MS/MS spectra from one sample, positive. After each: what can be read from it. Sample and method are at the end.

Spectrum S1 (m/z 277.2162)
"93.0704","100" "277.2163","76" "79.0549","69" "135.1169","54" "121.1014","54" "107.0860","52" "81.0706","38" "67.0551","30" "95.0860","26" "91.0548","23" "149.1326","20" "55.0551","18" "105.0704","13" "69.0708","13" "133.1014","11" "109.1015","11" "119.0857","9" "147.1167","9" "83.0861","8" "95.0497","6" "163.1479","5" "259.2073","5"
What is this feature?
Composition C18H29O2+; not identified further. Collision energy 27.5.
Fragment ions: 277.2163: precursor; 163.1479: C12H19+; 149.1326: C11H17+; 147.1167: C11H15+; 135.1169: C10H15+; 133.1014: C10H13+; 121.1014: C9H13+; 119.0857: C9H11+; 109.1015: C8H13+; 107.0860: C8H11+; 105.0704: C8H9+; 95.0860: C7H11+; 95.0497: C6H7O+; 93.0704: C7H9+; 91.0548: C7H7+; 83.0861: C6H11+; 81.0706: C6H9+; 79.0549: C6H7+; 69.0708: C5H9+; 67.0551: C5H7+; 55.0551: C4H7+

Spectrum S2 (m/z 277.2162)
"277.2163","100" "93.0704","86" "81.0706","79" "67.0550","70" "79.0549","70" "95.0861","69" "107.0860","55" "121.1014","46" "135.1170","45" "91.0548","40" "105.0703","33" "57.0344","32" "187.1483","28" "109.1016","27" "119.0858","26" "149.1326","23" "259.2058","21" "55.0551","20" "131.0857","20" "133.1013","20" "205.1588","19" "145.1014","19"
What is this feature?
Composition C18H29O2+; not identified further. Collision energy 27.5.
Fragment ions: 277.2163: precursor; 259.2058: C18H27O+ (H2O lost); 205.1588: C14H21O+ (C4H8O lost); 187.1483: C14H19+ (C4H10O2 lost); 149.1326: C11H17+; 145.1014: C11H13+; 135.1170: C10H15+; 133.1013: C10H13+; 131.0857: C10H11+; 121.1014: C9H13+; 119.0858: C9H11+; 109.1016: C8H13+; 107.0860: C8H11+; 105.0703: C8H9+; 95.0861: C7H11+; 93.0704: C7H9+; 91.0548: C7H7+; 81.0706: C6H9+; 79.0549: C6H7+; 67.0550: C5H7+; 57.0344: C3H5O+; 55.0551: C4H7+

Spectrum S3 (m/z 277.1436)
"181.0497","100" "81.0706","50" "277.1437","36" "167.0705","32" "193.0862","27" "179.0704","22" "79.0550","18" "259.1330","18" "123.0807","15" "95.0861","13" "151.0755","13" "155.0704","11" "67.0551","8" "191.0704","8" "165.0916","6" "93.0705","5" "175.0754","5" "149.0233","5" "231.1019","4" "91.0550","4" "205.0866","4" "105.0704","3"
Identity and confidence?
Composition C16H21O4+; not identified further. Collision energy 27.5.
Fragment ions: 277.1437: precursor; 259.1330: C16H19O3+ (H2O lost); 231.1019: C14H15O3+ (C2H6O lost); 193.0862: C11H13O3+ (C5H8O lost); 191.0704: C11H11O3+ (C5H10O lost); 181.0497: C9H9O4+ (C7H12 lost); 179.0704: C10H11O3+ (C6H10O lost); 175.0754: C11H11O2+; 167.0705: C9H11O3+; 165.0916: C10H13O2+; 155.0704: C8H11O3+; 151.0755: C9H11O2+; 149.0233: C8H5O3+; 123.0807: C8H11O+; 95.0861: C7H11+; 93.0705: C7H9+; 81.0706: C6H9+; 79.0550: C6H7+; 67.0551: C5H7+

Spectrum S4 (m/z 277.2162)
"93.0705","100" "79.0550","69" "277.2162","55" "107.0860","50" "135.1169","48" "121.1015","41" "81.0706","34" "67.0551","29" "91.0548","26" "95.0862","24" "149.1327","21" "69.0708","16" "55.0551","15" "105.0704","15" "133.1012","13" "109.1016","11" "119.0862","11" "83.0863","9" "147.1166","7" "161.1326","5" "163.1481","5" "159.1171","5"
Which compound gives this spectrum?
Composition C18H29O2+; not identified further. Collision energy 27.5.
Fragment ions: 277.2162: precursor; 163.1481: C12H19+; 161.1326: C12H17+; 159.1171: C12H15+; 149.1327: C11H17+; 147.1166: C11H15+; 135.1169: C10H15+; 133.1012: C10H13+; 121.1015: C9H13+; 119.0862: C9H11+; 109.1016: C8H13+; 107.0860: C8H11+; 105.0704: C8H9+; 95.0862: C7H11+; 93.0705: C7H9+; 91.0548: C7H7+; 83.0863: C6H11+; 81.0706: C6H9+; 79.0550: C6H7+; 69.0708: C5H9+; 67.0551: C5H7+; 55.0551: C4H7+

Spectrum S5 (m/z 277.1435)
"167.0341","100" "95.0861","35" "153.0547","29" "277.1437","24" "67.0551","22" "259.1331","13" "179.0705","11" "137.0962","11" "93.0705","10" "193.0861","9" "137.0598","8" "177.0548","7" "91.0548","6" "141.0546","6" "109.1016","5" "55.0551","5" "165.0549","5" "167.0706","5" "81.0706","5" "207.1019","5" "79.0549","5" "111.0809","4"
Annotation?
Composition C16H21O4+; not identified further. Collision energy 27.5.
Fragment ions: 277.1437: precursor; 259.1331: C16H19O3+ (H2O lost); 207.1019: C12H15O3+ (C4H6O lost); 193.0861: C11H13O3+ (C5H8O lost); 179.0705: C10H11O3+ (C6H10O lost); 177.0548: C10H9O3+; 167.0706: C9H11O3+; 167.0341: C8H7O4+; 165.0549: C9H9O3+; 153.0547: C8H9O3+; 141.0546: C7H9O3+; 137.0962: C9H13O+; 137.0598: C8H9O2+; 111.0809: C7H11O+; 109.1016: C8H13+; 95.0861: C7H11+; 93.0705: C7H9+; 91.0548: C7H7+; 81.0706: C6H9+; 79.0549: C6H7+; 67.0551: C5H7+; 55.0551: C4H7+

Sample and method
Study organism: Syzygium hancei
MS platform: Q Exactive
Project: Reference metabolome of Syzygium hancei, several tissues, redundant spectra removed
